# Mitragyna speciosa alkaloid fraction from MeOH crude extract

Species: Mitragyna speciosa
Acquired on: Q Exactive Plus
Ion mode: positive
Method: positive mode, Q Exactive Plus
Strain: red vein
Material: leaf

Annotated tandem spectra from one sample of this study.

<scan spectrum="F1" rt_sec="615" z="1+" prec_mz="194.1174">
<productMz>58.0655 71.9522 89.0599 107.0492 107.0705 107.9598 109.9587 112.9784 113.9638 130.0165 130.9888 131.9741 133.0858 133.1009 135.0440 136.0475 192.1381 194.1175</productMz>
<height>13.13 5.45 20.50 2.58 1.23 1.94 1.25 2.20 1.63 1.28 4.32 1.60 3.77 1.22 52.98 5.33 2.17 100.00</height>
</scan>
Composition C11H16NO2+; not identified further. Confidence 1.00.
Chance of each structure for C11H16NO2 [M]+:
(4-carboxyphenyl)methyl-trimethylazanium, C[N+](C)(C)Cc1ccc(C(=O)O)cc1 15%
something else 85%

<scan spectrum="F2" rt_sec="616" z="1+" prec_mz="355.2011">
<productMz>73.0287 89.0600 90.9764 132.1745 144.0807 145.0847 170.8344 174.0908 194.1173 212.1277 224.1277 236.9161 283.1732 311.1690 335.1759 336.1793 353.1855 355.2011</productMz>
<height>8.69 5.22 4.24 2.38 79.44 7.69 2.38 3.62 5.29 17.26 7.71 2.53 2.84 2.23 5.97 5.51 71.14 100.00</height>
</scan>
Fragments: 212.1277 C11H18NO3+, 144.0807 C10H10N+, 73.0287 C3H5O2+. Composition C21H27N2O3+; not identified further. Confidence 1.00.

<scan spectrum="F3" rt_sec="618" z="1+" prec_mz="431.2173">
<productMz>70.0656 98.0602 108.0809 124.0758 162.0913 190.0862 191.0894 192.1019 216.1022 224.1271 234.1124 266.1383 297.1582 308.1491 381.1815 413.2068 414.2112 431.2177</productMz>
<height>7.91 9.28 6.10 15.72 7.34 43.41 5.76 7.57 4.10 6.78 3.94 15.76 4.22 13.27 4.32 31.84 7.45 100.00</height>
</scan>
Peaks explained: 413.2068 C23H29N2O5+, 190.0862 C11H12NO2+. Ion C23H31N2O6+, likely [M+H]+ of C23H30N2O6; structure open. Confidence 0.98.

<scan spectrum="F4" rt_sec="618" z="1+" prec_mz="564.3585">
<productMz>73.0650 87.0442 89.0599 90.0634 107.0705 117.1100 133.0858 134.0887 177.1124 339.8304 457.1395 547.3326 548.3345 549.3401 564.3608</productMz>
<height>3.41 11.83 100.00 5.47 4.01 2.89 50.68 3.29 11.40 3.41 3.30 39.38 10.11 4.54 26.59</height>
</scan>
Tentative: dodecaethylene glycol (C24H50O13, [M+NH4]+), OCCOCCOCCOCCOCCOCCOCCOCCOCCOCCOCCOCCO, or a close isomer. Belongs to Organooxygen compounds.

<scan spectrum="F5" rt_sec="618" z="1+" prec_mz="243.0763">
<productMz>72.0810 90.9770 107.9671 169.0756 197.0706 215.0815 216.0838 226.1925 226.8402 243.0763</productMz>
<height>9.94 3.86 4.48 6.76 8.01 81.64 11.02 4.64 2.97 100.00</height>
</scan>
Ion C13H11N2O3+, likely [M+H]+ of C13H10N2O3; structure open. Confidence 0.96.

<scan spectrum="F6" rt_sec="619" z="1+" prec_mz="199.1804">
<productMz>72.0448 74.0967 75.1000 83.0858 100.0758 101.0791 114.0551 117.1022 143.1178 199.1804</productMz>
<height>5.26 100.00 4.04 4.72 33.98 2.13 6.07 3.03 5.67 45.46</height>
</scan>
Fragments: 143.1178 C7H15N2O+, 100.0758 C5H10NO+, 83.0858 C6H11+, 74.0967 C4H12N+, 72.0448 C3H6NO+. Ion C11H23N2O+, likely [M+H]+ of C11H22N2O; structure open. Class: Organic carbonic acids and derivatives. Confidence 0.95.
Chance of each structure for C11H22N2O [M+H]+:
3-cyclohexyl-1,1-diethylurea, CCN(CC)C(=O)NC1CCCCC1 20%
something else 80%

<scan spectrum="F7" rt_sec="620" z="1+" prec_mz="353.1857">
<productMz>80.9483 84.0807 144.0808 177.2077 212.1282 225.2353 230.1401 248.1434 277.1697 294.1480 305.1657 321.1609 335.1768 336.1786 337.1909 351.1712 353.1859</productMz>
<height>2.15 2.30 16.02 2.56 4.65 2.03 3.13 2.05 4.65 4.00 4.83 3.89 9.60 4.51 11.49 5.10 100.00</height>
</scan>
Fragment formulas: 335.1768 C21H23N2O2+, 305.1657 C20H21N2O+, 212.1282 C11H18NO3+, 144.0808 C10H10N+. Ion C21H25N2O3+, likely [M+H]+ of C21H24N2O3; structure open. Confidence 0.73.
Chance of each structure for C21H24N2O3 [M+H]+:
CCC1CC2CC3(C(=O)OC)c4[nH]c5ccccc5c4C4CN(C2O4)C13 30%
COC(=O)C12CC3CC(=CCO)C1N(CCc1c2[nH]c2ccccc12)C3 8%
COC(=O)C1=CN2CCc3c([nH]c4ccccc34)C2C2C1CC(O)C2C 8%
CCC12C=CCN3CCc4c([nH]c5ccccc45)C(C(=O)OC)(C1)OC32 3%
something else 51%

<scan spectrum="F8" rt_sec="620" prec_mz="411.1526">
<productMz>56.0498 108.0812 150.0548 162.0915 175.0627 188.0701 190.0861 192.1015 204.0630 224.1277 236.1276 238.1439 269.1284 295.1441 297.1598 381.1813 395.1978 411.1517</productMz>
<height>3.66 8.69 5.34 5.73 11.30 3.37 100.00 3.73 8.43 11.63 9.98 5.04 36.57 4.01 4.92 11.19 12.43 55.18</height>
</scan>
Unknown.

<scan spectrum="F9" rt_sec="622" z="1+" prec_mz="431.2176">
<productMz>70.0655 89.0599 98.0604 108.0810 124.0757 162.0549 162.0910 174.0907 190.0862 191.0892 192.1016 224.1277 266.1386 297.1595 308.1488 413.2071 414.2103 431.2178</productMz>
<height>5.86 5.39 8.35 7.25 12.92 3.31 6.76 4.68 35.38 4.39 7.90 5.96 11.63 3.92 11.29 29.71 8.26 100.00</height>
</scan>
Peaks explained: 413.2071 C23H29N2O5+, 266.1386 C14H20NO4+, 190.0862 C11H12NO2+, 124.0757 C7H10NO+. Ion C23H31N2O6+, likely [M+H]+ of C23H30N2O6; structure open. Confidence 0.98.

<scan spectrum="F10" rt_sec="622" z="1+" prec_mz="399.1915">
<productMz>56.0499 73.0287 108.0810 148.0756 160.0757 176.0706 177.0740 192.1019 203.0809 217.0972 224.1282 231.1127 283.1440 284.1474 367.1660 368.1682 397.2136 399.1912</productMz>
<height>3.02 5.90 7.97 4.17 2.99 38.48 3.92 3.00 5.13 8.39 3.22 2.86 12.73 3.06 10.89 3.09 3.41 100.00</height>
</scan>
Composition C22H27N2O5+; not identified further. Confidence 1.00.

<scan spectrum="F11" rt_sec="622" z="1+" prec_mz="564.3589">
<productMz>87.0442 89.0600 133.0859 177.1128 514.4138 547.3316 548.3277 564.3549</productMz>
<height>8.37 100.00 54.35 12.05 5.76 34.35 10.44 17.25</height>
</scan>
Assigned ions: 547.3316 C24H51O13+, 133.0859 C6H13O3+, 89.0600 C4H9O2+. C24H50O13, [M+NH4]+: dodecaethylene glycol or an isomer (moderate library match). C(COCCOCCOCCOCCOCCOCCOCCOCCO)OCCOCCOCCO. Class: Organic oxygen compounds / Organooxygen compounds.

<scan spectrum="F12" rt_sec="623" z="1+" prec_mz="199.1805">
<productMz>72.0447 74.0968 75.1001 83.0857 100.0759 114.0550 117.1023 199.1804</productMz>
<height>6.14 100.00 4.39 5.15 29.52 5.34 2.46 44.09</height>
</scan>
Ion C11H23N2O+, likely [M+H]+ of C11H22N2O; structure open. Class: Organic carbonic acids and derivatives. Confidence 0.96.
Chance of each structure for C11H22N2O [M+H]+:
3-cyclohexyl-1,1-diethylurea, CCN(CC)C(=O)NC1CCCCC1 20%
something else 80%

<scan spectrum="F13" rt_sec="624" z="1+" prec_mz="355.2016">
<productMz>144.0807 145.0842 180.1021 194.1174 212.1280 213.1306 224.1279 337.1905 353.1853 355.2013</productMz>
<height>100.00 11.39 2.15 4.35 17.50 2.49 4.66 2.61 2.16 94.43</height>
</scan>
Main product ions: 224.1279 C12H18NO3+, 212.1280 C11H18NO3+, 194.1174 C11H16NO2+, 144.0807 C10H10N+. Composition C21H27N2O3+; not identified further. Confidence 1.00.

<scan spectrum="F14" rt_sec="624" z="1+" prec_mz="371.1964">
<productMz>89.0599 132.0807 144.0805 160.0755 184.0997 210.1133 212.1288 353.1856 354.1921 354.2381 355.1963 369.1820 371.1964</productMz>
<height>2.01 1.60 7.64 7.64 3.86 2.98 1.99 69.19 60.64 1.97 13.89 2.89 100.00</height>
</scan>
Main product ions: 353.1856 C21H25N2O3+, 210.1133 C11H16NO3+, 160.0755 C10H10NO+, 144.0805 C10H10N+. Ion C21H27N2O4+, likely [M+H]+ of C21H26N2O4; structure open. Class: Yohimbine alkaloids. Confidence 0.97.
Chance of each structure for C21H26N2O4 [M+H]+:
COC(=O)C1C(O)CCC2CN3CCC4(O)C(=Nc5ccccc54)C3CC21 14%
COC(=O)C1C(O)CCC2CN3CCc4c(n(O)c5ccccc45)C3CC21 9%
Yohimbine beta-N-oxide, COC(=O)C1C(O)CCC2C[N+]3([O-])CCc4c([nH]c5ccccc45)C3CC21 4%
something else 73%

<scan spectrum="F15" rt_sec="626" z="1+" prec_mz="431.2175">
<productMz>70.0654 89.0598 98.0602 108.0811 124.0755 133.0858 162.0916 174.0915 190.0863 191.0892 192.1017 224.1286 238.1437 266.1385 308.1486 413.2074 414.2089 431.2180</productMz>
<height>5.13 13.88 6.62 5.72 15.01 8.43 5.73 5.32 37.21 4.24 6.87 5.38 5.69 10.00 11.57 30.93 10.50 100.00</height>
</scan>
Peaks explained: 413.2074 C23H29N2O5+, 190.0863 C11H12NO2+. Ion C23H31N2O6+, likely [M+H]+ of C23H30N2O6; structure open. Confidence 0.98.

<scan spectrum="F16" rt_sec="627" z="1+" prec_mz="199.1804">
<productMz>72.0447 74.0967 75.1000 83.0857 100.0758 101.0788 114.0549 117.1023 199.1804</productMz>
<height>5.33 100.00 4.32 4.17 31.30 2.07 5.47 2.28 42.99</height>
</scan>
Ion C11H23N2O+, likely [M+H]+ of C11H22N2O; structure open. Class: Organic carbonic acids and derivatives. Confidence 0.95.
Chance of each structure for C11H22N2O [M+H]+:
3-cyclohexyl-1,1-diethylurea, CCN(CC)C(=O)NC1CCCCC1 20%
something else 80%

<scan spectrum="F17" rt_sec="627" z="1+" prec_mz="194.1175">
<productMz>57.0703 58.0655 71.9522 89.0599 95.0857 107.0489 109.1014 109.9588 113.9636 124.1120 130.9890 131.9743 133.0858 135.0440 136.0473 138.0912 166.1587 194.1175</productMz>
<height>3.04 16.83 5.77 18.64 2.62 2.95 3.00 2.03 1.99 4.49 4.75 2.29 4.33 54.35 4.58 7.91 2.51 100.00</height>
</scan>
Composition C11H16NO2+; not identified further. Confidence 1.00.
Chance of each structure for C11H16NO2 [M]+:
(4-carboxyphenyl)methyl-trimethylazanium, C[N+](C)(C)Cc1ccc(C(=O)O)cc1 15%
something else 85%

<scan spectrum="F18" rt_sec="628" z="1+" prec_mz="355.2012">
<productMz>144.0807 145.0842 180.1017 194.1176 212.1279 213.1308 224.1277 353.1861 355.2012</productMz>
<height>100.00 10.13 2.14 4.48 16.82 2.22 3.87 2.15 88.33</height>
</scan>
Fragments: 212.1279 C11H18NO3+, 194.1176 C11H16NO2+, 144.0807 C10H10N+. Composition C21H27N2O3+; not identified further. Confidence 1.00.

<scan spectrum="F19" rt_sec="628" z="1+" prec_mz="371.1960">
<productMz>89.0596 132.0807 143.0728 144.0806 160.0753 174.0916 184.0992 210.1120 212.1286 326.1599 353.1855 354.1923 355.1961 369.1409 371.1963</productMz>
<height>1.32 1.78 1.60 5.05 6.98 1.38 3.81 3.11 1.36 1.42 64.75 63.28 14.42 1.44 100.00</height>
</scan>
Ion C21H27N2O4+, likely [M+H]+ of C21H26N2O4; structure open. Class: Yohimbine alkaloids. Confidence 0.96.
Chance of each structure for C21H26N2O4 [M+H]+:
COC(=O)C1C(O)CCC2CN3CCC4(O)C(=Nc5ccccc54)C3CC21 14%
COC(=O)C1C(O)CCC2CN3CCc4c(n(O)c5ccccc45)C3CC21 9%
Yohimbine beta-N-oxide, COC(=O)C1C(O)CCC2C[N+]3([O-])CCc4c([nH]c5ccccc45)C3CC21 4%
something else 73%

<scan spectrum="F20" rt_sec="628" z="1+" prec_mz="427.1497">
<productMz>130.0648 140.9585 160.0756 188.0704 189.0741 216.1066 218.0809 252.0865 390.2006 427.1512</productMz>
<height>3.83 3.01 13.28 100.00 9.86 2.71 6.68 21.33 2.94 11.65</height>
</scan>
No confident match or formula.

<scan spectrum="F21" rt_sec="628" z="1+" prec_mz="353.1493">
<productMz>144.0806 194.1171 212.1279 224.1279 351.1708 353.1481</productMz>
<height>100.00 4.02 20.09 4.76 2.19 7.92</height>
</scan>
Fragment formulas: 194.1171 C11H16NO2+, 144.0806 C10H10N+. Ion C20H21N2O4+, likely [M+H]+ of C20H20N2O4; structure open. Confidence 0.84.

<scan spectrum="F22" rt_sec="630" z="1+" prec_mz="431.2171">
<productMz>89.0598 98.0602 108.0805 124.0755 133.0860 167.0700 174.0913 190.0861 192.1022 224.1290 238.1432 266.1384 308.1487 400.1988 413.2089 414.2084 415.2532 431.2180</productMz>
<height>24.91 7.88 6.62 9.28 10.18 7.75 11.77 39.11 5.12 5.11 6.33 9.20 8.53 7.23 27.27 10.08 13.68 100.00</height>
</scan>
Ion C23H31N2O6+, likely [M+H]+ of C23H30N2O6; structure open. Confidence 0.94.

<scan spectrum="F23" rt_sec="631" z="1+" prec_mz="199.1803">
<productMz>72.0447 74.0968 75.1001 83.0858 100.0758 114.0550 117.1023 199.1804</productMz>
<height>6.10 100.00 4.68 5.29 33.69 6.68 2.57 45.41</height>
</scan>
Ion C11H23N2O+, likely [M+H]+ of C11H22N2O; structure open. Class: Organic carbonic acids and derivatives. Confidence 0.95.
Chance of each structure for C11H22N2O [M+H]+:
3-cyclohexyl-1,1-diethylurea, CCN(CC)C(=O)NC1CCCCC1 20%
something else 80%

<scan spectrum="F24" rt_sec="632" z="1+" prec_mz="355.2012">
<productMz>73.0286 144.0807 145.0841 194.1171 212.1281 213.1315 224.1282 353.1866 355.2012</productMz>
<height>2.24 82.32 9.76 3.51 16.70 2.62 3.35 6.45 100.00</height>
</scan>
Composition C21H27N2O3+; not identified further. Confidence 1.00.

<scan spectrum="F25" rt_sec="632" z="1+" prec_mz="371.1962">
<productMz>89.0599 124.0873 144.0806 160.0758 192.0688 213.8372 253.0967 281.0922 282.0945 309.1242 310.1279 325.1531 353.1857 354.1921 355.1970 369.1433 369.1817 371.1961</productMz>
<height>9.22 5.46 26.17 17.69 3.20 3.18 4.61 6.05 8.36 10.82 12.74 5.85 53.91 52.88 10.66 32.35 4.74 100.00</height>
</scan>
Main product ions: 353.1857 C21H25N2O3+, 160.0758 C10H10NO+, 144.0806 C10H10N+. Composition C21H27N2O4+; not identified further. Confidence 0.98.

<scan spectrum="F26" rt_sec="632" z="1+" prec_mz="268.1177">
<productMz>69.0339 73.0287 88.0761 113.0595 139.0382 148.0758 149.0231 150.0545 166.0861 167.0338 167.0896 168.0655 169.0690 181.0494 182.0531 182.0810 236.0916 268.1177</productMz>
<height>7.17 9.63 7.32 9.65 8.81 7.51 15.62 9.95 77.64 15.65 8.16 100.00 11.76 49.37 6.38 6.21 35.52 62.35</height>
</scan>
Peaks explained: 236.0916 C12H14NO4+, 181.0494 C9H9O4+, 168.0655 C8H10NO3+, 167.0338 C8H7O4+, 166.0861 C9H12NO2+, 149.0231 C8H5O3+. Ion C13H18NO5+, likely [M+H]+ of C13H17NO5; structure open. Confidence 0.96.

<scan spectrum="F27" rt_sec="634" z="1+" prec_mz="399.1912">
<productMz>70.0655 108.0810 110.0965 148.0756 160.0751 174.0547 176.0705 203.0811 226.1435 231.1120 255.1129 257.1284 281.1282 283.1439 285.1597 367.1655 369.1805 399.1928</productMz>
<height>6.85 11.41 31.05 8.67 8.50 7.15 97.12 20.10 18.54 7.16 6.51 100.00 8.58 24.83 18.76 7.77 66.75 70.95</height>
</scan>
Fragment formulas: 369.1805 C21H25N2O4+, 257.1284 C15H17N2O2+, 176.0705 C10H10NO2+, 110.0965 C7H12N+. Ion C22H27N2O5+, likely [M+H]+ of C22H26N2O5; structure open. Confidence 0.98.

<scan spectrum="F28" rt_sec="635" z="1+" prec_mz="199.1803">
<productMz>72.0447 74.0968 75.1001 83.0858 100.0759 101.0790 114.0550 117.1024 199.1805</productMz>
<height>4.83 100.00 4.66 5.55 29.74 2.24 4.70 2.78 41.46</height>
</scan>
Ion C11H23N2O+, likely [M+H]+ of C11H22N2O; structure open. Class: Organic carbonic acids and derivatives. Confidence 0.96.
Chance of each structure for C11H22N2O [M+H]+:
3-cyclohexyl-1,1-diethylurea, CCN(CC)C(=O)NC1CCCCC1 20%
something else 80%

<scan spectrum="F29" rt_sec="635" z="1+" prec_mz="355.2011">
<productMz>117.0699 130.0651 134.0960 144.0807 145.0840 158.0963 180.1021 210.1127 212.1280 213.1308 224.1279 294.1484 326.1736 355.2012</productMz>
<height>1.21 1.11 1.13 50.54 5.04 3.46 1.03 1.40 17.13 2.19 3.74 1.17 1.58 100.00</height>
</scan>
Composition C21H27N2O3+; not identified further. Confidence 1.00.
